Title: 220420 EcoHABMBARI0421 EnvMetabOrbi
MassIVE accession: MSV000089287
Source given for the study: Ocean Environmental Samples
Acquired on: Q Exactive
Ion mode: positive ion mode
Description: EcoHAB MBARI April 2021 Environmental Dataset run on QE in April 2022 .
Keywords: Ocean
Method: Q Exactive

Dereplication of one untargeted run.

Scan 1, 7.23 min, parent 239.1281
Weak: 107.0856 [C8H11+ loss of C5H8O4]; 109.1014; 135.1168; 181.0859; 239.1272 [C13H19O4+ (precursor)]
Medium: 133.1013 [C10H13+ loss of C3H6O4]; 161.0963 [C11H13O+ loss of C2H6O3]
Strong: 105.0337 [C7H5O+ loss of C6H14O3]; 163.0756 [C10H11O2+ loss of C3H8O2]; 179.1069 [C11H15O2+ loss of C2H4O2]
What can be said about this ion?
The ion is C13H19O4+. Likely class: Benzene and substituted derivatives. Confidence 1.00.

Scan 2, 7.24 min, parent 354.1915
Medium: 105.0700 [C8H9+]; 213.1279 [C15H17O+ loss of C3H11NO5]; 231.1391 [C15H19O2+ loss of C3H9NO4]; 241.1221 [C16H17O2+ loss of C2H11NO4]; 245.1535 [C16H21O2+ loss of C2H7NO4]; 277.1439 [C16H21O4+ loss of C2H7NO2]; 287.1272 [C17H19O4+ loss of CH9NO2]; 305.1389 [C17H21O5+ loss of CH7NO]; 337.2027
Strong: 131.0857 [C10H11+]; 143.1068 [C8H15O2+]; 145.1012 [C11H13+]; 173.0965 [C12H13O+ loss of C6H15NO5]; 191.1066 [C12H15O2+ loss of C6H13NO4]; 259.1335 [C16H19O3+ loss of C2H9NO3]; 273.1493 [C17H21O3+ loss of CH7NO3]; 291.1591 [C17H23O4+ loss of CH5NO2]; 301.1440 [C18H21O4+ loss of 2 H2O + NH3]; 301.1802; 319.1542 [C18H23O5+ loss of H2O + NH3]; 319.1907; 337.1648 [C18H25O6+ loss of NH3]
What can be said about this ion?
C18H28NO6+; most likely C18H24O6 as [M+NH4]+. No structure assigned. Confidence 0.99.

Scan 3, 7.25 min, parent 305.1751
Medium: 83.0858 [C6H11+]; 107.0857 [C8H11+ loss of C10H14O4]; 119.0855 [C9H11+ loss of C9H14O4]; 123.0806 [C8H11O+ loss of C10H14O3]; 125.0965 [C8H13O+ loss of C10H12O3]; 137.0599 [C8H9O2+ loss of C10H16O2]; 161.0964 [C11H13O+ loss of C7H12O3]; 173.0963 [C12H13O+ loss of C6H12O3]; 189.0908 [C12H13O2+ loss of C6H12O2]; 189.1275 [C13H17O+ loss of C5H8O3]; 203.1074 [C13H15O2+ loss of C5H10O2]; 207.1382 [C13H19O2+ loss of C5H6O2]; 227.1432 [C16H19O+ loss of C2H6O3]; 231.1022 [C14H15O3+ loss of C4H10O]; 245.1540 [C16H21O2+ loss of C2H4O2]; 247.1328 [C15H19O3+ loss of C3H6O]; 277.1807 [C17H25O3+ loss of CO]
Strong: 109.0650 [C7H9O+ loss of C11H16O3]; 151.0755 [C9H11O2+ loss of C9H14O2]; 263.1648 [C16H23O3+ loss of C2H2O]; 287.1640 [C18H23O3+ loss of H2O]; 305.1744 [C18H25O4+ (precursor)]
Which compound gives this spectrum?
The ion is C18H25O4+. Confidence 1.00.

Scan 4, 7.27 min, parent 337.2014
Weak: 123.0806; 129.0547 [C6H9O3+]; 161.0961; 179.0704; 191.1433 [C13H19O+ loss of C6H10O4]; 217.1227 [C14H17O2+ loss of C5H12O3]; 319.1909
Medium: 175.1120 [C12H15O+ loss of C7H14O4]; 189.1276 [C13H17O+ loss of C6H12O4]; 207.1382 [C13H19O2+ loss of C6H10O3]; 305.1748 [C18H25O4+ loss of CH4O]
Strong: 97.0285 [C5H5O2+]; 151.0756 [C9H11O2+ loss of C10H18O3]; 235.1332 [C14H19O3+ loss of C5H10O2]; 337.2014 [C19H29O5+ (precursor)]
Identity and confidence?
The ion is C19H29O5+. Confidence 1.00.

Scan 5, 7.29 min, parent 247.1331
Medium: 83.0493 [C5H7O+ loss of C10H12O2]; 93.0700 [C7H9+ loss of C8H10O3]; 105.0701 [C8H9+ loss of C7H10O3]; 107.0857 [C8H11+ loss of C7H8O3]; 119.0857 [C9H11+ loss of C6H8O3]; 121.0650 [C8H9O+ loss of C7H10O2]; 145.1014 [C11H13+ loss of C4H6O3]; 149.0601 [C9H9O2+ loss of C6H10O]; 159.0806 [C11H11O+ loss of C4H8O2]; 159.1171 [C12H15+ loss of C3H4O3]; 187.1117 [C13H15O+ loss of C2H4O2]
Strong: 107.0493 [C7H7O+ loss of C8H12O2]; 109.0650 [C7H9O+ loss of C8H10O2]; 124.0872; 131.0493 [C9H7O+ loss of C6H12O2]; 131.0858 [C10H11+ loss of C5H8O3]; 149.0964 [C10H13O+ loss of C5H6O2]; 183.1170 [C14H15+ loss of CH2O2 + H2O]; 201.1274 [C14H17O+ loss of CH2O2]; 219.1384 [C14H19O2+ loss of CO]; 229.1227 [C15H17O2+ loss of H2O]; 247.1321 [C15H19O3+ (precursor)]
Which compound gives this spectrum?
The ion is C15H19O3+. Confidence 1.00.

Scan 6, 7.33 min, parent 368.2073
Medium: 93.0701 [C7H9+]; 107.0857 [C8H11+]; 135.0807 [C9H11O+]; 149.0965 [C10H13O+]; 159.1171 [C12H15+]; 163.0754 [C10H11O2+]; 245.1542 [C16H21O2+ loss of C3H9NO4]; 255.1381 [C17H19O2+ loss of C2H11NO4]; 305.1389 [C17H21O5+ loss of C2H9NO]; 333.2066
Strong: 101.0601 [C5H9O2+]; 231.1385 [C15H19O2+ loss of C4H11NO4]; 259.1693 [C17H23O2+ loss of C2H7NO4]; 269.1539 [C18H21O2+ loss of CH9NO4]; 273.1491 [C17H21O3+ loss of C2H9NO3]; 287.1643 [C18H23O3+ loss of CH7NO3]; 305.1750 [C18H25O4+ loss of CH5NO2]; 315.1592 [C19H23O4+ loss of 2 H2O + NH3]; 319.1543 [C18H23O5+ loss of CH7NO]; 333.1698 [C19H25O5+ loss of H2O + NH3]; 351.1430; 351.1806 [C19H27O6+ loss of NH3]
What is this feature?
C19H30NO6+; most likely C19H26O6 as [M+NH4]+. No structure assigned. Confidence 0.96.

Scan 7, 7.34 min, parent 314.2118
Medium: 81.0700 [C6H9+]; 93.0698 [C7H9+]; 95.0493 [C6H7O+]; 107.0854 [C8H11+]; 119.0857 [C9H11+ loss of C11H17NO2]; 145.1012 [C11H13+ loss of C9H15NO2]; 147.1169 [C11H15+ loss of C9H13NO2]; 150.0913 [C9H12NO+ loss of C11H16O]; 157.1012 [C12H13+ loss of C8H15NO2]; 159.1166 [C12H15+ loss of C8H13NO2]; 176.1434 [C12H18N+ loss of C8H10O2]; 188.1431 [C13H18N+ loss of C7H10O2]; 200.1429 [C14H18N+ loss of C6H10O2]; 216.1746 [C15H22N+ loss of C5H6O2]; 240.1741 [C17H22N+ loss of C3H6O2]; 279.1596; 297.1344; 297.1697
Strong: 148.1122 [C10H14N+ loss of C10H14O2]; 175.1120 [C12H15O+ loss of C8H13NO]; 258.1855 [C17H24NO+ loss of C3H4O]; 314.2116 [C20H28NO2+ (precursor)]
What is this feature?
The ion is C20H28NO2+. Confidence 0.90.

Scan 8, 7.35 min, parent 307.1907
Weak: 109.0649; 153.0912 [C9H13O2+ loss of C9H14O2]; 213.1276 [C15H17O+ loss of C3H10O3]
Medium: 161.0963 [C11H13O+ loss of C7H14O3]; 191.1432 [C13H19O+ loss of C5H8O3]; 209.1539 [C13H21O2+ loss of C5H6O2]; 233.1176 [C14H17O3+ loss of C4H10O]; 251.1281 [C14H19O4+ loss of C4H8]; 289.1801 [C18H25O3+ loss of H2O]
Strong: 99.0442 [C5H7O2+]; 307.1907 [C18H27O4+ (precursor)]
Best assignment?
The ion is C18H27O4+. Confidence 0.99.

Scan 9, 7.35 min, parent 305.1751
Medium: 109.0650 [C7H9O+ loss of C11H16O3]; 143.0859 [C11H11+ loss of C7H14O4]; 159.1169 [C12H15+ loss of C6H10O4]; 161.0963 [C11H13O+ loss of C7H12O3]; 163.0762 [C10H11O2+ loss of C8H14O2]; 187.1119 [C13H15O+ loss of C5H10O3]; 189.1277 [C13H17O+ loss of C5H8O3]; 207.1380 [C13H19O2+ loss of C5H6O2]; 219.1384 [C14H19O2+ loss of C4H6O2]; 227.1435 [C16H19O+ loss of C2H6O3]; 229.1230 [C15H17O2+ loss of C3H8O2]; 231.1018 [C14H15O3+ loss of C4H10O]; 247.1334 [C15H19O3+ loss of C3H6O]; 269.1539 [C18H21O2+ loss of 2 H2O]; 270.1787; 273.0880
Strong: 151.0755 [C9H11O2+ loss of C9H14O2]; 173.0963 [C12H13O+ loss of C6H12O3]; 201.1277 [C14H17O+ loss of C4H8O3]; 245.1541 [C16H21O2+ loss of C2H4O2]; 287.1640 [C18H23O3+ loss of H2O]; 305.1743 [C18H25O4+ (precursor)]
What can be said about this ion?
The ion is C18H25O4+. Confidence 1.00.

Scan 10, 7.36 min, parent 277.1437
Medium: 83.0494 [C5H7O+ loss of C11H14O3]; 95.0493 [C6H7O+ loss of C10H14O3]; 107.0858 [C8H11+ loss of C8H10O4]; 111.0441 [C6H7O2+ loss of C10H14O2]; 121.1015 [C9H13+ loss of C7H8O4]; 131.0855 [C10H11+ loss of C6H10O4]; 135.0806 [C9H11O+ loss of C7H10O3]; 147.0809 [C10H11O+ loss of C6H10O3]; 157.1016 [C12H13+ loss of C4H8O4]; 159.0806 [C11H11O+ loss of C5H10O3]; 161.0962 [C11H13O+ loss of C5H8O3]; 171.1382; 189.1275 [C13H17O+ loss of C3H4O3]; 199.1119 [C14H15O+ loss of C2H6O3]; 205.1230 [C13H17O2+ loss of C3H4O2]; 231.1389 [C15H19O2+ loss of CH2O2]; 245.1175 [C15H17O3+ loss of CH4O]; 259.1335 [C16H19O3+ loss of H2O]
Strong: 149.0964 [C10H13O+ loss of C6H8O3]; 177.0913 [C11H13O2+ loss of C5H8O2]; 217.1225 [C14H17O2+ loss of C2H4O2]; 277.1437 [C16H21O4+ (precursor)]
Best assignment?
The ion is C16H21O4+. Confidence 0.99.

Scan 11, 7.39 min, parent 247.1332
Medium: 75.0444 [C3H7O2+ loss of C12H12O]; 91.0543 [C7H7+ loss of C8H12O3]; 105.0701 [C8H9+ loss of C7H10O3]; 107.0493 [C7H7O+ loss of C8H12O2]; 107.0854 [C8H11+ loss of C7H8O3]; 109.0651 [C7H9O+ loss of C8H10O2]; 119.0857 [C9H11+ loss of C6H8O3]; 131.0857 [C10H11+ loss of C5H8O3]; 133.0647 [C9H9O+ loss of C6H10O2]; 145.0649 [C10H9O+ loss of C5H10O2]; 147.0806 [C10H11O+ loss of C5H8O2]; 149.0965 [C10H13O+ loss of C5H6O2]; 159.0806 [C11H11O+ loss of C4H8O2]; 159.1169 [C12H15+ loss of C3H4O3]; 173.1329 [C13H17+ loss of C2H2O3]; 187.1116 [C13H15O+ loss of C2H4O2]; 201.1275 [C14H17O+ loss of CH2O2]; 205.0975; 229.1225 [C15H17O2+ loss of H2O]
Strong: 124.0871; 219.1384 [C14H19O2+ loss of CO]; 247.1320 [C15H19O3+ (precursor)]
Best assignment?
The ion is C15H19O3+. Confidence 1.00.

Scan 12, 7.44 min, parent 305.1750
Weak: 111.0803 [C7H11O+ loss of C11H14O3]; 123.0810 [C8H11O+ loss of C10H14O3]; 157.1012 [C12H13+ loss of C6H12O4]; 199.1121 [C14H15O+ loss of C4H10O3]; 203.1056
Medium: 109.0650 [C7H9O+ loss of C11H16O3]; 149.0600 [C9H9O2+ loss of C9H16O2]; 151.0757 [C9H11O2+ loss of C9H14O2]; 159.1173 [C12H15+ loss of C6H10O4]; 161.0966 [C11H13O+ loss of C7H12O3]; 167.0704 [C9H11O3+ loss of C9H14O]; 185.0965 [C13H13O+ loss of C5H12O3]; 185.1329 [C14H17+ loss of C4H8O4]; 189.0907 [C12H13O2+ loss of C6H12O2]; 227.1432 [C16H19O+ loss of C2H6O3]; 229.1224 [C15H17O2+ loss of C3H8O2]; 231.1019 [C14H15O3+ loss of C4H10O]; 245.1539 [C16H21O2+ loss of C2H4O2]; 259.1708; 269.1545 [C18H21O2+ loss of 2 H2O]
Strong: 287.1642 [C18H23O3+ loss of H2O]; 305.1744 [C18H25O4+ (precursor)]
What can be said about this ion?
The ion is C18H25O4+. Confidence 1.00.
